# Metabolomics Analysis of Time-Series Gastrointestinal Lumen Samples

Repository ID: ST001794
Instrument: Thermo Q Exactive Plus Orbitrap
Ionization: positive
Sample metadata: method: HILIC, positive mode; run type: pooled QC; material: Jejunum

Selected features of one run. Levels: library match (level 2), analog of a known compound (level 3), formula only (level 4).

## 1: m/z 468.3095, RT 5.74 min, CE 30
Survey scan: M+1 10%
86.096 9 C5H12N+
104.107 61 C5H14NO+
184.074 73 C5H15NO4P+
285.160 10
343.167 18
344.174 100
397.274 8
450.297 7
468.310 20 precursor
lysophosphatidylcholine; LPC 14:0; C22H46NO7P; [M+H]+. Branching and the place of the chain on the backbone are not determined.

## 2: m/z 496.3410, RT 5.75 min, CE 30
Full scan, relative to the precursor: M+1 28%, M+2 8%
60.081 6 C3H10N+
86.097 14 C5H12N+
104.107 78 C5H14NO+
125.000 6 C2H6O4P+
184.074 100 C5H15NO4P+
415.302 3
478.330 7 C24H49NO6P+ (H2O lost)
496.341 32 precursor
LPC 16:0, C24H50NO7P, [M+H]+; lysophosphatidylcholine by its class-specific fragments. Branching and the place of the chain on the backbone are not determined.

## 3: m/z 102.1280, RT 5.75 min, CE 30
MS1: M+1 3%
58.066 3 C3H8N+ (C3H8 lost)
60.081 39 C3H10N+ (C3H6 lost)
72.081 2 C4H10N+ (C2H6 lost)
74.060 1
74.097 9 C4H12N+ (C2H4 lost)
102.128 100 precursor
Ion formula C6H16N+; adduct and structure open. Class: Organonitrogen compounds. (p = 1.00)

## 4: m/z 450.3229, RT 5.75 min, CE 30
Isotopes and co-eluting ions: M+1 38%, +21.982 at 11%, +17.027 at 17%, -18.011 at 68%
76.040 16 C2H6NO2+
107.085 5 C8H11+
109.029 9
135.117 4 C10H15+
147.117 6 C11H15+
158.082 7 C7H12NO3+
161.133 7 C12H17+
201.164 3 C15H21+
211.149 7 C16H19+
215.180 10 C16H23+
235.062 5
243.114 3
321.259 16 C24H33+
339.269 25 C24H35O+
414.237 3
414.301 100 C26H40NO3+ (2 H2O lost)
432.310 3
C26H43NO5, [M+H]+: Glycoursodeoxycholic acid or an isomer (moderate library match). CC(CCC(=O)NCC(=O)O)C1CCC2C3C(O)CC4CC(O)CCC4(C)C3CCC12C The isomer glycodeoxycholic acid (CC(CCC(=O)NCC(=O)O)C1CCC2C3CCC4CC(O)CCC4(C)C3CC(O)C12C) fits about as well. Compound class: Steroids and steroid derivatives.

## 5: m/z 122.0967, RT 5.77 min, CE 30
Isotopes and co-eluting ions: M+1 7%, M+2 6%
79.055 1 C6H7+ (C2H5N lost)
81.070 1 C6H9+ (C2H3N lost)
107.073 1 C7H9N+•
122.097 100 precursor
Ion formula C8H12N+; adduct and structure open. (p = 1.00)

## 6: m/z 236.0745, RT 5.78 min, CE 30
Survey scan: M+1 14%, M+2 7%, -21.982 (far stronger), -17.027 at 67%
99.070 5
141.001 19 C6H5O2S+ (C6H9N lost)
219.048 100 C12H11O2S+ (NH3 lost)
Ion formula C12H14NO2S+; adduct and structure open. (p = 1.00)

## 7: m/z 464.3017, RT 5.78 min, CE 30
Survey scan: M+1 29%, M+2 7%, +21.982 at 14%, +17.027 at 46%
76.039 13 C2H6NO2+
126.022 11
158.082 7 C7H12NO3+
199.149 11 C15H19+
209.133 14
211.149 6 C16H19+
227.144 22 C16H19O+
235.149 11
243.139 12 C16H19O2+
253.159 16 C18H21O+
307.243 14 C23H31+
317.227 34 C24H29+
335.238 100 C24H31O+
353.248 48 C24H33O2+
371.259 13 C24H35O3+ (C2H7NO3 lost)
410.270 37 C26H36NO3+ (3 H2O lost)
428.281 44 C26H38NO4+ (2 H2O lost)
446.291 42 C26H40NO5+ (H2O lost)
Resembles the [M+H]+ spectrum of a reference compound (CC(CCC(=O)OCCN)C1CCC2C3C(O)CC4CC(O)CCC4(C)C3CC(=O)C12C, m/z 450.3214); the precursor differs by +O -H2. That gives C26H41NO6 ([M+H]+). The formula is firmer than the structure.

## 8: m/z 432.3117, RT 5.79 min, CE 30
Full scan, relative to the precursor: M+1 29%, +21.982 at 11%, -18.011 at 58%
76.039 26 C2H6NO2+
81.070 7 C6H9+
107.086 8 C8H11+
119.086 7 C9H11+
121.101 6 C9H13+
135.117 7 C10H15+
147.118 8 C11H15+
149.133 8 C11H17+
158.081 14 C7H12NO3+
159.117 6 C12H15+
161.133 10 C12H17+
175.149 7 C13H19+
201.164 10 C15H21+
215.180 9 C16H23+
321.258 21 C24H33+
339.269 29 C24H35O+ (C2H7NO3 lost)
414.301 100 C26H40NO3+ (H2O lost)
432.311 6 precursor
Ion formula C26H42NO4+; adduct and structure open. Class: Steroids and steroid derivatives. (p = 1.00)

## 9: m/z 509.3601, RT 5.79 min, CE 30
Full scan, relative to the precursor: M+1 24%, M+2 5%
59.061 16 C2H7N2+
76.040 4
158.082 4 C7H12NO3+
209.133 5 C16H17+
227.144 12 C16H19O+
235.148 4 C18H19+
243.138 3
253.159 5 C18H21O+
307.241 4
317.227 20
335.238 85
353.246 29
371.260 9
410.270 39 C26H36NO3+ (C2H13NO3 lost)
428.281 60 C26H38NO4+ (C2H11NO2 lost)
446.291 100 C26H40NO5+ (C2H9NO lost)
464.302 59 C26H42NO6+ (C2H7N lost)
509.356 11 precursor
Ion C28H49N2O6+, likely [M+NH4]+ of C28H45NO6; structure open. (p = 0.92).
Possible structures for C28H45NO6 [M+NH4]+ (probability): CC(CCC(=O)NCCCC(=O)O)C1CCC2C3C(O)CC4CC(O)CCC4(C)C3CC(=O)C12C (in silico), p=0.19; other, p=0.81

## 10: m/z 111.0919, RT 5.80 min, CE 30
68.045 3
70.065 23 C4H8N+ (C2H3N lost)
83.069 10
111.092 100 precursor
Ion formula C6H11N2+; adduct and structure open. (p = 0.99)

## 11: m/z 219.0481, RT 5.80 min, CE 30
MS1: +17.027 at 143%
53.039 15 C4H5+
77.039 6 C6H5+
95.049 70 C6H7O+
105.045 21
110.060 14
141.001 95 C6H5O2S+ (C6H6 lost)
219.048 100 precursor
Ion C12H11O2S+, likely [M+H]+ of C12H10O2S; structure open. Class: Benzene and substituted derivatives. (p = 1.00).
Possible structures for C12H10O2S [M+H]+ (probability): Diphenylsulfone, O=S(=O)(c1ccccc1)c1ccccc1, p=0.45; other, p=0.55

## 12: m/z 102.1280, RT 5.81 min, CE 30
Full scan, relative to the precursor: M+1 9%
58.066 5 C3H8N+ (C3H8 lost)
60.081 41 C3H10N+ (C3H6 lost)
72.081 1
74.060 2
74.096 10 C4H12N+ (C2H4 lost)
102.128 100 precursor
Ion formula C6H16N+; adduct and structure open. (p = 1.00)

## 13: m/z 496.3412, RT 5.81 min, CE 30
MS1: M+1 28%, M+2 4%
60.081 4
86.097 14 C5H12N+
104.107 80 C5H14NO+
125.000 4
184.074 100 C5H15NO4P+
197.055 3
415.303 6
478.330 9 C24H49NO6P+ (H2O lost)
496.341 39 precursor
Fragments are those of a lysophosphatidylcholine. Mass fits LPC 16:0, C24H50NO7P, as [M+H]+. The spectrum gives chain length, not branching or attachment site.

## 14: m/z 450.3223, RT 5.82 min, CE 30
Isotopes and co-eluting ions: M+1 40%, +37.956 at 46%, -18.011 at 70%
76.040 13 C2H6NO2+
135.118 3
149.133 5 C11H17+
158.082 9 C7H12NO3+
161.133 4 C12H17+
175.148 3 C13H19+
197.111 12
215.180 10 C16H23+
304.182 3
321.259 18 C24H33+
339.270 27 C24H35O+
414.301 100 C26H40NO3+ (2 H2O lost)
Neutral formula C26H43NO5 ([M+H]+); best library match Glycoursodeoxycholic acid, SMILES CC(CCC(=O)NCC(=O)O)C1CCC2C3C(O)CC4CC(O)CCC4(C)C3CCC12C. Alternative with the same formula: glycodeoxycholic acid (CC(CCC(=O)NCC(=O)O)C1CCC2C3CCC4CC(O)CCC4(C)C3CC(O)C12C). Compound class: Lipids and lipid-like molecules / Steroids and steroid derivatives.

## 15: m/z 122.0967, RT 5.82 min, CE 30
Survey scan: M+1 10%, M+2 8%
79.054 1 C6H7+ (C2H5N lost)
81.070 1 C6H9+ (C2H3N lost)
107.073 1 C7H9N+•
122.097 100 precursor
Ion formula C8H12N+; adduct and structure open. (p = 1.00)

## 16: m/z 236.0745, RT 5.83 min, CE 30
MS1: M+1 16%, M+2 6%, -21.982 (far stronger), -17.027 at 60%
77.077 4
95.050 5 C6H7O+
141.001 21 C6H5O2S+ from *S(=O)(=O)c1ccccc1
179.121 4
198.973 13
219.048 100 C12H11O2S+ (NH3 lost)
Best structure, with high confidence: Diphenylsulfone, O=S(=O)(c1ccccc1)c1ccccc1 (C12H10O2S, [M+NH4]+). Class: Benzene and substituted derivatives. (p = 0.95).
Possible structures for C12H10O2S [M+NH4]+ (probability): Diphenylsulfone, O=S(=O)(c1ccccc1)c1ccccc1, p=0.95; other, p=0.05

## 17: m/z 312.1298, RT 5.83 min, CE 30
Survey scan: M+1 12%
57.034 4
69.034 19 C4H5O+
73.029 12 C3H5O2+
81.034 5 C5H5O+
85.029 6 C4H5O2+
97.029 25 C5H5O2+
99.044 100 C5H7O2+
115.039 17 C5H7O3+
117.055 59 C5H9O3+
133.050 15 C5H9O4+
150.076 4
163.060 12 C6H11O5+
180.088 38
241.072 5 C11H13O6+ (H9NO3 lost)
259.082 3
Ion C11H22NO9+, likely [M+NH4]+ of C11H18O9; structure open. Class: Organooxygen compounds. (p = 0.95)

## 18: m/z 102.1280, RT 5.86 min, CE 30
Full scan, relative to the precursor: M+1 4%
58.066 7 C3H8N+ (C3H8 lost)
60.081 46 C3H10N+ (C3H6 lost)
74.060 5
74.096 13 C4H12N+ (C2H4 lost)
102.128 100 precursor
Ion formula C6H16N+; adduct and structure open. Class: Organonitrogen compounds. (p = 1.00)

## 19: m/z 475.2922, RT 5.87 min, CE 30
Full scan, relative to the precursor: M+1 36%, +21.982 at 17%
70.065 51 C4H8N+
72.081 11 C4H10N+
120.081 14 C8H10N+
219.150 10 C13H19N2O+
229.155 100 C11H21N2O3+
339.270 5
Ion C25H39N4O5+, likely [M+H]+ of C25H38N4O5; structure open. Class: Polypeptides. (p = 0.98).
Possible structures for C25H38N4O5 [M+H]+ (probability): CCC(C)C(NC(=O)C1CCCN1C(=O)C(Cc1ccccc1)NC(=O)C(N)C(C)C)C(=O)O (in silico), p=0.08; CC(C)CC(NC(=O)C1CCCN1C(=O)C(Cc1ccccc1)NC(=O)C(N)C(C)C)C(=O)O (in silico), p=0.07; other, p=0.85

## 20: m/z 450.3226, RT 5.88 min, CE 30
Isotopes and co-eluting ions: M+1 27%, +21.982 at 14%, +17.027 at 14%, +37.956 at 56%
59.061 4
76.039 15 C2H6NO2+
95.086 4
135.117 4
158.081 8 C7H12NO3+
161.133 3 C12H17+
175.149 4 C13H19+
201.164 3 C15H21+
215.181 8 C16H23+
229.160 4
321.258 21 C24H33+
339.268 27 C24H35O+
414.301 100 C26H40NO3+ (2 H2O lost)
414.360 5
Level 3: C26H43NO5 | [M+H]+ | Glycoursodeoxycholic acid or isomer | CC(CCC(=O)NCC(=O)O)C1CCC2C3C(O)CC4CC(O)CCC4(C)C3CCC12C The spectrum does not separate it from glycodeoxycholic acid (CC(CCC(=O)NCC(=O)O)C1CCC2C3CCC4CC(O)CCC4(C)C3CC(O)C12C). Compound class: Steroids and steroid derivatives.

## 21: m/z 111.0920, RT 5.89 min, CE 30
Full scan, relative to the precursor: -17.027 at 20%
69.070 1 C5H9+ (CH2N2 lost)
70.065 20 C4H8N+ (C2H3N lost)
76.020 1
83.061 2 C4H7N2+ (C2H4 lost)
111.092 100 precursor
Ion formula C6H11N2+; adduct and structure open. (p = 0.99)

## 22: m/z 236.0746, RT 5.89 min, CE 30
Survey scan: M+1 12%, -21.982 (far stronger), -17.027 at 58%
53.893 4
95.050 7 C6H7O+
141.001 24 C6H5O2S+ from *S(=O)(=O)c1ccccc1
199.969 14
219.048 100 C12H11O2S+ (NH3 lost)
Best structure, with high confidence: Diphenylsulfone, O=S(=O)(c1ccccc1)c1ccccc1 (C12H10O2S, [M+NH4]+). (p = 0.95).
Possible structures for C12H10O2S [M+NH4]+ (probability): Diphenylsulfone, O=S(=O)(c1ccccc1)c1ccccc1, p=0.95; other, p=0.05

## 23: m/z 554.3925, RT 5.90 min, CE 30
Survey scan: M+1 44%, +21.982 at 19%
70.065 40 C4H8N+
72.081 5 C4H10N+
86.097 18 C5H12N+
199.181 25 C11H23N2O+
227.176 28 C12H23N2O2+
229.155 100 C11H21N2O3+
326.245 5 C17H32N3O3+
328.224 8 C16H30N3O4+
Ion C28H52N5O6+, likely [M+H]+ of C28H51N5O6; structure open. Class: Polypeptides. (p = 0.97)

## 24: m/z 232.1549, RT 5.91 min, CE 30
60.081 11 C3H10N+
85.029 100 C4H5O2+
141.001 3
142.004 3
158.027 4
159.030 6
173.081 25 C8H13O4+ (C3H9N lost)
197.055 4
215.093 7
232.155 69 precursor
Ion formula C11H22NO4+; adduct and structure open. Class: Fatty Acyls. (p = 1.00)

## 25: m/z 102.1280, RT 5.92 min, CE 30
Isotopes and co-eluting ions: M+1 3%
58.065 3 C3H8N+ (C3H8 lost)
60.081 37 C3H10N+ (C3H6 lost)
74.060 2
74.097 9 C4H12N+ (C2H4 lost)
102.128 100 precursor
Ion formula C6H16N+; adduct and structure open. Class: Organonitrogen compounds. (p = 1.00)

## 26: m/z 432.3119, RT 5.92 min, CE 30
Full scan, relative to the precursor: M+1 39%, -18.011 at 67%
76.040 19 C2H6NO2+
81.070 4 C6H9+
95.086 4 C7H11+
133.102 3
135.117 4 C10H15+
147.117 3 C11H15+
158.081 13 C7H12NO3+ from *C(C)CCC(=O)NCC(=O)O
161.133 9 C12H17+
163.148 4 C12H19+
175.149 9 C13H19+
177.128 3 C12H17O+
201.165 9 C15H21+
211.150 3
215.180 9 C16H23+
321.258 20 C24H33+
339.269 34 C24H35O+ (C2H7NO3 lost)
414.301 100 C26H40NO3+ (H2O lost)
432.311 3 precursor
Level 2: Glycoursodeoxycholic acid | C26H43NO5 | [M+H-H2O]+ | CC(CCC(=O)NCC(=O)O)C1CCC2C3C(O)CC4CC(O)CCC4(C)C3CCC12C

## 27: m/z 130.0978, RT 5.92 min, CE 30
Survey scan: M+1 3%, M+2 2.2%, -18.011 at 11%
57.070 3
70.065 100 C4H8N+ (CH4N2O lost)
71.049 5 C4H7O+ (CH5N3 lost)
112.087 23 C5H10N3+ (H2O lost)
130.098 12 precursor
Ion C5H12N3O+, likely [M+H]+ of C5H11N3O; structure open. (p = 0.88).
Possible structures for C5H11N3O [M+H]+ (probability): 4-guanidinobutanal, N=C(N)NCCCC=O, p=0.24; 2-hydroxypyrrolidine-1-carboximidamide, N=C(N)N1CCCC1O, p=0.15; other, p=0.61

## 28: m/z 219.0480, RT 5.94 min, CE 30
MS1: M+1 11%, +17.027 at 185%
53.039 17 C4H5+
95.049 70 C6H7O+
105.045 16
141.001 94 C6H5O2S+ (C6H6 lost)
219.048 100 precursor
Ion formula C12H11O2S+; adduct and structure open. Class: Benzene and substituted derivatives. (p = 1.00)

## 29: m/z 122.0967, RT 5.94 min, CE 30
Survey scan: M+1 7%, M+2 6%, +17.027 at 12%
79.054 1 C6H7+ (C2H5N lost)
81.070 1 C6H9+ (C2H3N lost)
107.073 1 C7H9N+•
122.097 100 precursor
Ion formula C8H12N+; adduct and structure open. (p = 1.00)
